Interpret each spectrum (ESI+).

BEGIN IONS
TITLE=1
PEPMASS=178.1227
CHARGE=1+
58.0656 25 C3H8N+
91.0542 26 C7H7+
119.0491 61 C8H7O+
123.8372 4
178.1227 100 C11H16NO+ precursor
END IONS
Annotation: Ion formula C11H16NO+; adduct and structure open. Confidence 1.00. RT = 1.8 min.
Structure candidates for C11H16NO [M]+, most likely first: (3-formylphenyl)methyl-trimethylazanium, C[N+](C)(C)Cc1cccc(C=O)c1 18% | (2-formylphenyl)methyl-trimethylazanium, C[N+](C)(C)Cc1ccccc1C=O 18% | trimethyl(phenacyl)azanium, C[N+](C)(C)CC(=O)c1ccccc1 16% | (4-formylphenyl)methyl-trimethylazanium, C[N+](C)(C)Cc1ccc(C=O)cc1 4% | not listed 44%

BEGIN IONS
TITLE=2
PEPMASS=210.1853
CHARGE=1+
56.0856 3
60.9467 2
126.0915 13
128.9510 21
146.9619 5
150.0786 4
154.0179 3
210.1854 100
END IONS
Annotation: Unassigned. RT = 2.3 min

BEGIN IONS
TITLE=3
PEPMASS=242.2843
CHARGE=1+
57.0704 18 C4H9+
62.9908 3
71.0859 19 C5H11+
93.9042 4
102.8837 5
130.1594 4 C8H20N+
165.1239 5
242.2839 100 C16H36N+ precursor
END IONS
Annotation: Ion formula C16H36N+; adduct and structure open. Confidence 1.00. RT = 2.4 min

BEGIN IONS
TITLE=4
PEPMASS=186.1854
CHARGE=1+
71.0859 7 C5H11+
88.0218 12
116.1070 43 C6H14NO+
121.0154 5
121.9675 7
122.9644 6
186.1847 100 C11H24NO+ precursor
END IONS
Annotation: Likely formula C11H23NO ([M+H]+, ion C11H24NO+). Confidence 0.98. RT = 2.5 min.
Structure candidates for C11H23NO [M+H]+, most likely first: CCC(C)CNC(=O)C(C)C(C)C (in silico) 10% | N-[(2S)-2-methylbutyl]hexanamide, CCCCCC(=O)NCC(C)CC 6% | 3-methyl-N-(2-methylbutyl)pentanamide, CCC(C)CNC(=O)CC(C)CC 6% | N-pentylhexanamide, CCCCCNC(=O)CCCCC 4% | not listed 74%

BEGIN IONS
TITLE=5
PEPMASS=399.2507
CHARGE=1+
55.0547 40 C4H7+
57.0704 93 C4H9+
59.0496 9 C3H7O+
83.0857 40 C6H11+
98.9842 20 H4O4P+
101.0961 52 C6H13O+
124.9998 8 C2H6O4P+
143.0104 20 C2H8O5P+
199.0729 100 C6H16O5P+
299.1615 35 C12H28O6P+
399.2498 4 C18H40O7P+ precursor
END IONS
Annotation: Tri(butoxyethyl)phosphate, CCCCOCCOP(=O)(OCCOCCCC)OCCOCCCC or a close isomer (C18H39O7P, [M+H]+). Confidence 0.96. RT = 2.6 min.
Structure candidates for C18H39O7P [M+H]+, most likely first: Tri(butoxyethyl)phosphate, CCCCOCCOP(=O)(OCCOCCCC)OCCOCCCC 48% | not listed 52%

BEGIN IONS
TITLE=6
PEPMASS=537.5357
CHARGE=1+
91.9129 9
121.8869 5
134.8802 4
281.2952 23 C18H37N2+
282.2789 100 C18H36NO+
299.3051 14 C18H39N2O+
532.2063 4
END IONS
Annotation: Likely formula C34H68N2O2 ([M+H]+, ion C34H69N2O2+). Confidence 0.97. RT = 2.6 min.
Structure candidates for C34H68N2O2 [M+H]+, most likely first: N-[2-(hexadecanoylamino)ethyl]hexadecanamide, CCCCCCCCCCCCCCCC(=O)NCCNC(=O)CCCCCCCCCCCCCCC 55% | 2-hexyl-N-[2-(2-hexyldecanoylamino)ethyl]decanamide, CCCCCCCCC(CCCCCC)C(=O)NCCNC(=O)C(CCCCCC)CCCCCCCC 4% | not listed 41%

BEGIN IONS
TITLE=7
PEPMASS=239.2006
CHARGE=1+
69.0701 16 C5H9+
73.0648 12 C4H9O+
85.0286 13 C4H5O2+
95.0855 9 C7H11+
97.0648 33 C6H9O+
99.0441 100 C5H7O2+
101.0961 12 C6H13O+
109.1009 9 C8H13+
127.0753 27 C7H11O2+
139.1115 34 C9H15O+
155.1072 12 C9H15O2+
167.1434 12 C11H19O+
221.1900 12 C15H25O+
239.2005 82 C15H27O2+ precursor
END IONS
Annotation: Ion formula C15H27O2+; adduct and structure open. Confidence 1.00. RT = 2.6 min

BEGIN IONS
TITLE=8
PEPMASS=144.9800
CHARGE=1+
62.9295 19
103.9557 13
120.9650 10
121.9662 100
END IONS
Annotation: Unassigned. RT = 4.6 min

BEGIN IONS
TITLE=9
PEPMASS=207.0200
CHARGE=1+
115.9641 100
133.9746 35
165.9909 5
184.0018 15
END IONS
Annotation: Not annotated. RT = 4.7 min

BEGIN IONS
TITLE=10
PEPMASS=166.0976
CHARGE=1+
84.0446 32 C4H6NO+
84.9464 5
88.8701 5
115.9642 32
116.9723 9
124.0868 58 C6H10N3+
125.0711 9 C6H9N2O+
125.0823 9
125.9722 6
133.9747 9
142.9671 29
148.0868 11 C8H10N3+
149.0709 36 C8H9N2O+
166.0972 100 C8H12N3O+ precursor
END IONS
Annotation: Ion formula C8H12N3O+; adduct and structure open. Confidence 1.00. RT = 5.7 min

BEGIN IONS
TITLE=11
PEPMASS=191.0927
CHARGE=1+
107.0604 11 C6H7N2+
109.0393 4 C5H5N2O+
133.0441 3
148.0873 4 C8H10N3+
150.0662 12 C7H8N3O+
191.0927 100 C9H11N4O+ precursor
END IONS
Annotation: Ion formula C9H11N4O+; adduct and structure open. Confidence 0.99. RT = 5.7 min

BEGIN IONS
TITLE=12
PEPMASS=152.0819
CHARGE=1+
52.9499 4
67.0292 5 C3H3N2+
83.0605 9 C4H7N2+
88.0040 10
109.0761 7 C6H9N2+
110.0713 51 C5H8N3+
122.0707 5 C6H8N3+
124.0872 25 C6H10N3+
125.0706 6 C6H9N2O+
134.0720 6 C7H8N3+
135.0552 10 C7H7N2O+
136.0881 5
152.0820 100 C7H10N3O+ precursor
END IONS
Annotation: Ion formula C7H10N3O+; adduct and structure open. Confidence 1.00. RT = 5.7 min

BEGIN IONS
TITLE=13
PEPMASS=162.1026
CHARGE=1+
64.0340 2
66.0100 2
79.9328 2
110.0713 2 C5H8N3+
119.0603 2 C7H7N2+
121.0755 3 C7H9N2+
122.0707 3 C6H8N3+
122.0838 23 C7H10N2+•
135.0920 3 C8H11N2+
162.1026 100 C9H12N3+ precursor
END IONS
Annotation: Likely formula C9H11N3 ([M+H]+, ion C9H12N3+). Confidence 0.79. RT = 5.7 min

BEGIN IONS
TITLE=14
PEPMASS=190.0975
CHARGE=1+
83.0607 4 C4H7N2+
86.9501 3
88.1197 3
107.0603 19 C6H7N2+
125.0710 3 C6H9N2O+
148.0870 31 C8H10N3+
149.0711 5 C8H9N2O+
149.0817 7
172.0869 6 C10H10N3+
190.0963 100 C10H12N3O+ precursor
END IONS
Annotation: Ion formula C10H12N3O+; adduct and structure open. Confidence 1.00. RT = 5.8 min

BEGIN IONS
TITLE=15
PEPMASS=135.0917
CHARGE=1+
55.9665 1
91.0542 1 C7H7+
94.0650 9 C6H8N+
107.0601 2 C6H7N2+
107.0856 2
108.0557 2
108.0806 2 C7H10N+
109.0763 2 C6H9N2+
124.9676 2
135.0916 100 C8H11N2+ precursor
END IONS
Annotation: Ion formula C8H11N2+; adduct and structure open. Confidence 1.00. RT = 5.8 min

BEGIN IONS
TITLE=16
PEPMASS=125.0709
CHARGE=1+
84.0445 41 C4H6NO+
125.0710 100 C6H9N2O+ precursor
END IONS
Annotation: Ion formula C6H9N2O+; adduct and structure open. Confidence 1.00. RT = 5.8 min

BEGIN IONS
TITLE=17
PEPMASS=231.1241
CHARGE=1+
72.0660 1
107.0602 10 C6H7N2+
124.0866 6 C6H10N3+
125.0709 3 C6H9N2O+
148.0872 17 C8H10N3+
149.0703 8 C8H9N2O+
149.0803 1
150.0659 2 C7H8N3O+
172.0863 3 C10H10N3+
189.1135 21 C10H13N4+
190.0966 9 C10H12N3O+
213.1127 2 C12H13N4+
231.1233 100 C12H15N4O+ precursor
END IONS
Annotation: Ion formula C12H15N4O+; adduct and structure open. Confidence 1.00. RT = 5.8 min

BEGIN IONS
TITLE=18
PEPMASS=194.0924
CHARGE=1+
58.0656 29 C3H8N+
107.0487 5 C7H7O+
135.0440 100 C8H7O2+
135.0911 10 C8H11N2+
152.0811 8 C7H10N3O+
152.1177 7
194.0924 8 C9H12N3O2+ precursor
END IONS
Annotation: Ion formula C9H12N3O2+; adduct and structure open. Confidence 0.92. RT = 5.8 min

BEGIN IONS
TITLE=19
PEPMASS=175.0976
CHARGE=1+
133.0762 9 C8H9N2+
134.0613 2
134.0712 17 C7H8N3+
135.0556 6
147.0917 4
148.0869 13 C8H10N3+
148.1119 3
150.9752 15
151.9796 15
158.0713 20 C9H8N3+
158.0966 2
159.0663 3 C8H7N4+
164.9915 3
175.0981 100 C9H11N4+ precursor
END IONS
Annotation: Ion formula C9H11N4+; adduct and structure open. Confidence 0.99. RT = 5.8 min

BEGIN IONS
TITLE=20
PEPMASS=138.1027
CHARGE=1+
56.0499 2 C3H6N+
57.0452 2 C2H5N2+
72.9374 2
80.0497 1 C5H6N+
82.0652 1 C5H8N+
90.9477 2
96.0808 1 C6H10N+
97.0760 6 C5H9N2+
98.0603 1
98.0711 1 C4H8N3+
113.9637 1
121.0759 4 C7H9N2+
132.9585 1
138.1024 100 C7H12N3+ precursor
END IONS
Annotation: Ion formula C7H12N3+; adduct and structure open. Confidence 0.99. RT = 5.8 min

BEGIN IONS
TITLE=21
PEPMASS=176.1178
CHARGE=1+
95.0604 3 C5H7N2+
107.0604 1 C6H7N2+
134.0712 1 C7H8N3+
135.0559 2
135.0663 2
135.0913 7 C8H11N2+
136.0865 3 C7H10N3+
136.0991 2 C8H12N2+•
148.0870 4 C8H10N3+
148.1120 3
159.0665 4
159.0917 3 C10H11N2+
161.0946 4 C9H11N3+•
176.1182 100 C10H14N3+ precursor
END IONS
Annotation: Ion formula C10H14N3+; adduct and structure open. Confidence 0.99. RT = 5.9 min

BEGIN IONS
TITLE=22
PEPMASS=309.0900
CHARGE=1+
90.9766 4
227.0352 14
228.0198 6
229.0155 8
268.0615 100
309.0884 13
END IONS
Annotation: Unknown. RT = 5.9 min

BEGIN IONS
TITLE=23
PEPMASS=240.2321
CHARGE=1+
55.0547 16 C4H7+
57.0703 4 C4H9+
60.0448 20 C2H6NO+
62.9728 3
69.0703 24 C5H9+
83.0858 14 C6H11+
86.0973 3 C5H12N+
86.8790 3
97.1012 12 C7H13+
111.1167 6 C8H15+
198.2214 43 C13H28N+
240.2322 100 C15H30NO+ precursor
END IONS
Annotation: Ion formula C15H30NO+; adduct and structure open. Confidence 1.00. RT = 5.9 min

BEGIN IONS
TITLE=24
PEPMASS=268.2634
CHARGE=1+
55.0548 5 C4H7+
57.0704 7 C4H9+
60.0449 11 C2H6NO+
69.0702 22 C5H9+
71.0861 7 C5H11+
83.0855 21 C6H11+
97.1012 10 C7H13+
99.8858 5
111.1170 7 C8H15+
125.1319 6 C9H17+
226.2530 44 C15H32N+
268.2628 100 C17H34NO+ precursor
END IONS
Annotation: Ion formula C17H34NO+; adduct and structure open. Confidence 1.00. RT = 5.9 min

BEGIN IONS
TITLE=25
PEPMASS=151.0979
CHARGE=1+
69.0451 12 C3H5N2+
83.0605 13 C4H7N2+
93.0448 42 C5H5N2+
109.0758 23 C6H9N2+
110.0601 10
110.0714 38 C5H8N3+
111.0553 6
111.0664 11 C4H7N4+
123.0917 6
124.0867 19 C6H10N3+
134.0711 100 C7H8N3+
135.0554 5
146.9747 11
151.0979 53 C7H11N4+ precursor
END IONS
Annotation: Ion formula C7H11N4+; adduct and structure open. Confidence 0.99. RT = 5.9 min

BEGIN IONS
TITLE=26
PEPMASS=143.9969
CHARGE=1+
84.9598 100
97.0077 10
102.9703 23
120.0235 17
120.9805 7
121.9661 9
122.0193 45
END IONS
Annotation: Not annotated. RT = 9.1 min

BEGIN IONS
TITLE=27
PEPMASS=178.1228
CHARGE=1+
58.0656 23 C3H8N+
81.0611 4
83.8766 3
91.0542 16 C7H7+
97.9527 3
107.8682 4
119.0493 44 C8H7O+
142.9659 4
178.1227 100 C11H16NO+ precursor
END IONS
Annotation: Ion formula C11H16NO+; adduct and structure open. Confidence 1.00. RT = 9.8 min.
Structure candidates for C11H16NO [M]+, most likely first: (3-formylphenyl)methyl-trimethylazanium, C[N+](C)(C)Cc1cccc(C=O)c1 17% | (2-formylphenyl)methyl-trimethylazanium, C[N+](C)(C)Cc1ccccc1C=O 17% | trimethyl(phenacyl)azanium, C[N+](C)(C)CC(=O)c1ccccc1 16% | (4-formylphenyl)methyl-trimethylazanium, C[N+](C)(C)Cc1ccc(C=O)cc1 4% | not listed 46%

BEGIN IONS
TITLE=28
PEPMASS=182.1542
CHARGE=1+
62.9135 2
116.9716 2
118.9674 4
122.0963 8 C8H12N+
126.0914 16 C7H12NO+
136.1115 4 C9H14N+
140.1066 15 C8H14NO+
140.9515 3
153.0079 2
154.1230 3 C9H16NO+
182.1539 100 C11H20NO+ precursor
END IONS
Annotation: Ion formula C11H20NO+; adduct and structure open. Confidence 1.00. RT = 10.1 min

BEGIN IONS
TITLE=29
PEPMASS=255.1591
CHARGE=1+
57.0704 11 C4H9+
109.1012 19 C8H13+
125.0958 6 C8H13O+
135.0804 5 C9H11O+
137.0960 9 C9H13O+
139.0754 10 C8H11O2+
149.1327 11 C11H17+
151.1483 10 C11H19+
167.1432 9 C11H19O+
175.1483 5 C13H19+
191.1430 5 C13H19O+
193.1586 5 C13H21O+
195.1379 100 C12H19O2+
255.1590 6 C14H23O4+ precursor
END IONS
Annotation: Ion formula C14H23O4+; adduct and structure open. Confidence 0.99. RT = 10.3 min

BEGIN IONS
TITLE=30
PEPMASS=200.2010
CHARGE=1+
57.0705 3 C4H9+
71.0857 3 C5H11+
74.0966 4 C4H12N+
88.0758 13 C4H10NO+
102.0914 11 C5H12NO+
117.9595 12
119.8672 2
135.1728 2
135.9701 3
179.0979 2
196.9902 2
200.2009 100 C12H26NO+ precursor
END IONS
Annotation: Likely formula C12H25NO ([M+H]+, ion C12H26NO+). Confidence 0.97. RT = 10.5 min.
Structure candidates for C12H25NO [M+H]+, most likely first: N,N-diethyloctanamide, CCCCCCCC(=O)N(CC)CC 9% | Dodecanamide, CCCCCCCCCCCC(N)=O 7% | not listed 84%

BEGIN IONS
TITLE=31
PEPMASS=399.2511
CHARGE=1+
55.0547 27 C4H7+
57.0704 100 C4H9+
59.0497 8 C3H7O+
83.0857 46 C6H11+
98.9843 21 H4O4P+
101.0963 45 C6H13O+
124.9995 5 C2H6O4P+
143.0105 19 C2H8O5P+
162.0203 6
199.0731 90 C6H16O5P+
238.1450 6
260.0565 5
299.1615 34 C12H28O6P+
361.9298 5
END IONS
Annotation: Tri(butoxyethyl)phosphate, CCCCOCCOP(=O)(OCCOCCCC)OCCOCCCC or a close isomer (C18H39O7P, [M+H]+). Class: Organic phosphoric acids and derivatives. Confidence 0.96. RT = 10.6 min.
Structure candidates for C18H39O7P [M+H]+, most likely first: Tri(butoxyethyl)phosphate, CCCCOCCOP(=O)(OCCOCCCC)OCCOCCCC 48% | not listed 52%

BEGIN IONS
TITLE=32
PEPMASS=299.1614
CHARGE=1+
55.0547 30 C4H7+
57.0704 100 C4H9+ (piece *CCCC)
59.0497 6 C3H7O+
83.0855 41 C6H11+
98.9840 12 H4O4P+
101.0961 70 C6H13O+ (piece *CCOCCCC)
143.0108 8 C2H8O5P+
156.8604 5
199.0730 87 C6H16O5P+ (piece *OP(=O)(O)OCCOCCCC)
203.0939 6
282.2794 9
299.1615 12 C12H28O6P+ precursor
END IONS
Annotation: [M+H]+ of Bis(2-butoxyethyl) hydrogen phosphate (C12H27O6P); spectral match. CCCCOCCOP(=O)(O)OCCOCCCC. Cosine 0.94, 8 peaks. Possibly an in-source product of scan 31. RT = 10.6 min

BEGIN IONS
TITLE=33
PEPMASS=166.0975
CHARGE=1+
64.0466 4
84.0445 26 C4H6NO+
100.0005 5
115.9639 22
119.9276 5
124.0870 35 C6H10N3+
125.9641 7
135.9564 5
139.0860 5 C7H11N2O+
142.9670 28
149.0711 29 C8H9N2O+
166.0975 100 C8H12N3O+ precursor
END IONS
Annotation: Ion formula C8H12N3O+; adduct and structure open. Confidence 1.00. RT = 13.7 min

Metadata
Instrument: Q Exactive
Run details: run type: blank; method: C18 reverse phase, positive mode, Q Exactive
Project: ONR Primary - plasma
MassIVE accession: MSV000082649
